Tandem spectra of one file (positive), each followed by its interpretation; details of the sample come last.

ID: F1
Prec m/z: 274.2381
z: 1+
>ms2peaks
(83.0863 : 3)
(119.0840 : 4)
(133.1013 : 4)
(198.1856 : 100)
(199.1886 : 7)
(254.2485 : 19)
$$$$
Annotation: Ion C15H32NO3+, likely [M+H]+ of C15H31NO3; structure open. It comes off at 5.3 min.
Candidates for C15H31NO3 [M+H]+, with the chance of each: N-[2-(2-methoxyethoxy)ethyl]decanamide, CCCCCCCCCC(=O)NCCOCCOC, p=13%; something else, p=87%
Peak assignments: m/z 198.1856 C12H24NO+

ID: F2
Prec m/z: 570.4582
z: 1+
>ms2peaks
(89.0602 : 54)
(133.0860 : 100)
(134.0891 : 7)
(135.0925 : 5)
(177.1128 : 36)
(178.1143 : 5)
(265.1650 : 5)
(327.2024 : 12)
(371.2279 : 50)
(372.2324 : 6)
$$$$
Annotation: Ion C29H64NO9+, likely [M+NH4]+ of C29H60O9; structure open. Likely class: Organooxygen compounds. It comes off at 7.4 min.
Candidates for C29H60O9 [M+NH4]+, with the chance of each: CCCCCCCCCCCC(C)OCCOCCOCCOCCOCCOCCOCCOCCO, p=26%; CCCCCCCCCCCCCOCCOCCOCCOCCOCCOCCOCCOCCO, p=14%; CCCCCCCCCCC(CC)OCCOCCOCCOCCOCCOCCOCCOCCO (in silico), p=4%; CCCCCCC(CCCCCC)OCCOCCOCCOCCOCCOCCOCCOCCO (in silico), p=3%; something else, p=53%
Peak assignments: m/z 371.2279 C16H35O9+; m/z 327.2024 C14H31O8+; m/z 265.1650 C12H25O6+; m/z 177.1128 C8H17O4+; m/z 133.0860 C6H13O3+; m/z 89.0602 C4H9O2+

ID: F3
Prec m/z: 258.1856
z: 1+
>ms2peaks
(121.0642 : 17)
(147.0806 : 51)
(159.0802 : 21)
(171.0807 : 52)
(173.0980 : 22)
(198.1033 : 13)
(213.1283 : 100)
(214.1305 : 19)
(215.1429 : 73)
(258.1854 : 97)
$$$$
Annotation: The ion is C17H24NO+. Likely class: Morphinans. It comes off at 3.9 min.
Peak assignments: m/z 258.1854 precursor; m/z 215.1429 C15H19O+; m/z 213.1283 C15H17O+; m/z 198.1033 C14H14O+•; m/z 171.0807 C12H11O+; m/z 159.0802 C11H11O+; m/z 147.0806 C10H11O+; m/z 121.0642 C8H9O+

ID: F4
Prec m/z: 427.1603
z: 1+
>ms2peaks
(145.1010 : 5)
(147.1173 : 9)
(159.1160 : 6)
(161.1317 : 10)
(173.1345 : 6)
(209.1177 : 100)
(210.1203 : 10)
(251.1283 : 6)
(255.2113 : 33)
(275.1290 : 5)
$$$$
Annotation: The ion is C20H27O10+. It comes off at 4.7 min.
Peak assignments: m/z 275.1290 C16H19O4+; m/z 251.1283 C14H19O4+; m/z 209.1177 C12H17O3+; m/z 147.1173 C11H15+; m/z 145.1010 C11H13+

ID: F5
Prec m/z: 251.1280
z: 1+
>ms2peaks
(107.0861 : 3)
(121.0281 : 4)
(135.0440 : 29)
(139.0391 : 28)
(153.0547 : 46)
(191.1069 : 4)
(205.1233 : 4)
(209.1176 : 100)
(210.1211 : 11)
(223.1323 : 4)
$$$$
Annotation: The ion is C14H19O4+. It comes off at 4.7 min.
Peak assignments: m/z 209.1176 C12H17O3+; m/z 205.1233 C13H17O2+; m/z 191.1069 C12H15O2+; m/z 153.0547 C8H9O3+; m/z 139.0391 C7H7O3+; m/z 135.0440 C8H7O2+

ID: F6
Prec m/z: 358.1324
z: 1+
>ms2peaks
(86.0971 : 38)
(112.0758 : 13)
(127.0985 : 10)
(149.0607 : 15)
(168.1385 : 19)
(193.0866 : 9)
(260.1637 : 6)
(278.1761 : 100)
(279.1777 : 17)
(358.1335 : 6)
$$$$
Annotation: Ion C16H24NO6S+, likely [M+H]+ of C16H23NO6S; structure open. It comes off at 3.9 min.
Candidates for C16H23NO6S [M+H]+, with the chance of each: Desmethyltetrahydropiperine sulfate, O=C(CCCCc1ccc(O)c(OS(=O)(=O)O)c1)N1CCCCC1, p=42%; O=C(CCCCc1ccc(OS(=O)(=O)O)c(O)c1)N1CCCCC1 (in silico), p=7%; something else, p=51%
Peak assignments: m/z 358.1335 precursor; m/z 278.1761 C16H24NO3+; m/z 193.0866 C11H13O3+; m/z 168.1385 C10H18NO+; m/z 149.0607 C9H9O2+; m/z 112.0758 C6H10NO+; m/z 86.0971 C5H12N+

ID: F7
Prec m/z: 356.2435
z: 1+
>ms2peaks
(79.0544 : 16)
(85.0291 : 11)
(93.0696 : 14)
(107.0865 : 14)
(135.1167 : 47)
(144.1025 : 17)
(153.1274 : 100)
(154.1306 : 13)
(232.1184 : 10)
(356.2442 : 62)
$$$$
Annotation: The ion is C19H34NO5+. It comes off at 4.5 min.
Peak assignments: m/z 356.2442 precursor; m/z 232.1184 C10H18NO5+; m/z 153.1274 C10H17O+; m/z 144.1025 C7H14NO2+; m/z 135.1167 C10H15+; m/z 107.0865 C8H11+; m/z 93.0696 C7H9+; m/z 85.0291 C4H5O2+; m/z 79.0544 C6H7+

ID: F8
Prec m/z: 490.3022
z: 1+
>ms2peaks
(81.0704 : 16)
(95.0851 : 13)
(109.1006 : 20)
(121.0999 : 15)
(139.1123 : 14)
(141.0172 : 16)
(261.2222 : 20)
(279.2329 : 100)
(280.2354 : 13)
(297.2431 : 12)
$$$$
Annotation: Ion C24H44NO9+, likely [M+NH4]+ of C24H40O9; structure open. It comes off at 5.1 min.
Peak assignments: m/z 297.2431 C18H33O3+; m/z 279.2329 C18H31O2+; m/z 261.2222 C18H29O+; m/z 139.1123 C9H15O+; m/z 109.1006 C8H13+; m/z 95.0851 C7H11+; m/z 81.0704 C6H9+

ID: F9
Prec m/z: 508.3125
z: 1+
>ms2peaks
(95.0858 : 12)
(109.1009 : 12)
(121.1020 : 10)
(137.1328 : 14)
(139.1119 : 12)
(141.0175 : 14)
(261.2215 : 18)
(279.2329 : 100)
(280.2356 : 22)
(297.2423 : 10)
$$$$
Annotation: Ion C24H46NO10+, likely [M+NH4]+ of C24H42O10; structure open. Likely class: Fatty Acyls. It comes off at 5.1 min.
Candidates for C24H42O10 [M+NH4]+, with the chance of each: 12-Hydroxy-13-O-glucuronoside-octadec-9Z-enoate, CCCCCC(O)C(CC=CCCCCCCCC(=O)O)OC1OC(C(=O)O)C(O)C(O)C1O, p=10%; 9-Hydroxy-10-O-glucuronoside-12Z-octadecenoate, CCCCCC=CCC(OC1OC(C(=O)O)C(O)C(O)C1O)C(O)CCCCCCCC(=O)O, p=8%; 12-O-Glucuronoside-13-hydroxyoctadec-9Z-enoate, CCCCCC(OC1OC(C(=O)O)C(O)C(O)C1O)C(O)CC=CCCCCCCCC(=O)O, p=8%; 10-Hydroxy-octadec-12Z-enoate-9-glucuronide, CCCCCC=CCC(O)C(CCCCCCCC(=O)O)OC1OC(C(=O)O)C(O)C(O)C1O, p=7%; something else, p=67%
Peak assignments: m/z 297.2423 C18H33O3+; m/z 279.2329 C18H31O2+; m/z 261.2215 C18H29O+; m/z 139.1119 C9H15O+; m/z 137.1328 C10H17+; m/z 121.1020 C9H13+; m/z 109.1009 C8H13+; m/z 95.0858 C7H11+

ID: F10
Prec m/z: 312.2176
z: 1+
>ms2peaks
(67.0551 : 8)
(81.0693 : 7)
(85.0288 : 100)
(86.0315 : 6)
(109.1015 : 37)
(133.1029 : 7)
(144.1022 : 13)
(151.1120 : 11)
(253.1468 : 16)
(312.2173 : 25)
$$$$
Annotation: The ion is C17H30NO4+. It comes off at 4.2 min.
Peak assignments: m/z 312.2173 precursor; m/z 151.1120 C10H15O+; m/z 144.1022 C7H14NO2+; m/z 109.1015 C8H13+; m/z 85.0288 C4H5O2+; m/z 81.0693 C6H9+; m/z 67.0551 C5H7+

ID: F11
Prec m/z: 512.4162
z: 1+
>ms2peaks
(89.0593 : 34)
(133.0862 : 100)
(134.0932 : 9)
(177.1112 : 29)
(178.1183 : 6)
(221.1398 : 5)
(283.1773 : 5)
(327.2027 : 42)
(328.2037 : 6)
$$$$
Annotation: Ion C26H58NO8+, likely [M+NH4]+ of C26H54O8; structure open. It comes off at 7.1 min.
Candidates for C26H54O8 [M+NH4]+, with the chance of each: Dodecylheptaglycol, CCCCCCCCCCCCOCCOCCOCCOCCOCCOCCOCCO, p=38%; CCCCCCCCCCC(C)OCCOCCOCCOCCOCCOCCOCCO (in silico), p=4%; CCCCCCCC(CCCC)OCCOCCOCCOCCOCCOCCOCCO, p=4%; something else, p=54%
Peak assignments: m/z 327.2027 C14H31O8+; m/z 221.1398 C10H21O5+; m/z 133.0862 C6H13O3+; m/z 89.0593 C4H9O2+

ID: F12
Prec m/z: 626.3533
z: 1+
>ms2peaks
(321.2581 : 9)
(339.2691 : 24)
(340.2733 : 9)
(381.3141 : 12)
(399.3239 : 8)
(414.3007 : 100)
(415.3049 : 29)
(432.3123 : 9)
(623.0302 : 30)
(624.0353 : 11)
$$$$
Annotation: Ion C32H52NO11+, likely [M+H]+ of C32H51NO11; structure open. It comes off at 4.8 min.
Candidates for C32H51NO11 [M+H]+, with the chance of each: Glycochenodeoxycholic acid 3-glucuronide, CC(CCC(=O)NCC(=O)O)C1CCC2C3C(O)CC4CC(OC5OC(C(=O)O)C(O)C(O)C5O)CCC4(C)C3CCC12C, p=23%; CC(CCC(=O)NCC(=O)O)C1CCC2C3CCC4CC(OC5OC(C(=O)O)C(O)C(O)C5O)CCC4(C)C3CC(O)C12C (in silico), p=13%; something else, p=64%
Peak assignments: m/z 432.3123 C26H42NO4+; m/z 414.3007 C26H40NO3+; m/z 339.2691 C24H35O+; m/z 321.2581 C24H33+

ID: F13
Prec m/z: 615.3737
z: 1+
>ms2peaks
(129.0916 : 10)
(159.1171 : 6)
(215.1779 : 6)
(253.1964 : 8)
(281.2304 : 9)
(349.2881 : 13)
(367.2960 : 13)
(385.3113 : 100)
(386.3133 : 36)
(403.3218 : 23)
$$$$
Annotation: Ion C32H55O11+, likely [M+H]+ of C32H54O11; structure open. It comes off at 4.7 min.
Peak assignments: m/z 403.3218 C26H43O3+; m/z 385.3113 C26H41O2+; m/z 253.1964 C19H25+; m/z 159.1171 C12H15+; m/z 129.0916 C7H13O2+

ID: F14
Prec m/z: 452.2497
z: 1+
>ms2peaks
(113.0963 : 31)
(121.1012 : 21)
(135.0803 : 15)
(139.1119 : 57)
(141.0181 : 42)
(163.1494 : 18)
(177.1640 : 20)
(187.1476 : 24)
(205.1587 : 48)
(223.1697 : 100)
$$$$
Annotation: Ion C20H38NO10+, likely [M+NH4]+ of C20H34O10; structure open. It comes off at 4.0 min.
Peak assignments: m/z 223.1697 C14H23O2+; m/z 205.1587 C14H21O+; m/z 187.1476 C14H19+; m/z 177.1640 C13H21+; m/z 163.1494 C12H19+; m/z 141.0181 C6H5O4+; m/z 139.1119 C9H15O+; m/z 135.0803 C9H11O+; m/z 121.1012 C9H13+; m/z 113.0963 C7H13O+

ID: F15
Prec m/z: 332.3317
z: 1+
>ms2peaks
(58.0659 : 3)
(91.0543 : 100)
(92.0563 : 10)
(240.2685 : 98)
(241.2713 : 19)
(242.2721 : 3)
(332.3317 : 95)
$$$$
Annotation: Benzyl-dimethyl-tetradecylammonium, CCCCCCCCCCCCCC[N+](C)(C)Cc1ccccc1 or a close isomer (C23H42N, [M]+). It comes off at 7.1 min.
Candidates for C23H42N [M]+, with the chance of each: Benzyl-dimethyl-tetradecylammonium, CCCCCCCCCCCCCC[N+](C)(C)Cc1ccccc1, p=96%; something else, p=4%
Peak assignments: m/z 332.3317 precursor; m/z 240.2685 C16H34N+; m/z 91.0543 C7H7+

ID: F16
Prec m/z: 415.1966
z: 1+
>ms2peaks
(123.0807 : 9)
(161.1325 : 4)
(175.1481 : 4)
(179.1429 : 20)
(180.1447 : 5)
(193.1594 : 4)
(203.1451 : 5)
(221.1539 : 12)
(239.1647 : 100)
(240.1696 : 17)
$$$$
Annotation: Ion C20H31O9+, likely [M+H]+ of C20H30O9; structure open. It comes off at 4.1 min.
Peak assignments: m/z 239.1647 C14H23O3+; m/z 221.1539 C14H21O2+; m/z 193.1594 C13H21O+; m/z 179.1429 C12H19O+; m/z 175.1481 C13H19+; m/z 161.1325 C12H17+; m/z 123.0807 C8H11O+

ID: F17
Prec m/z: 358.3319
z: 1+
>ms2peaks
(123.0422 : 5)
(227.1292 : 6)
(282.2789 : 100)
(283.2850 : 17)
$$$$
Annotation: The ion is C21H44NO3+. It comes off at 7.6 min.
Peak assignments: m/z 282.2789 C18H36NO+

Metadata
Organism or sample type: Homo sapiens
Mass spectrometer: maXis
Treatment: storage in fridge for 24 hours
Material: urine
Title: Urine Storage Study 5.16.22
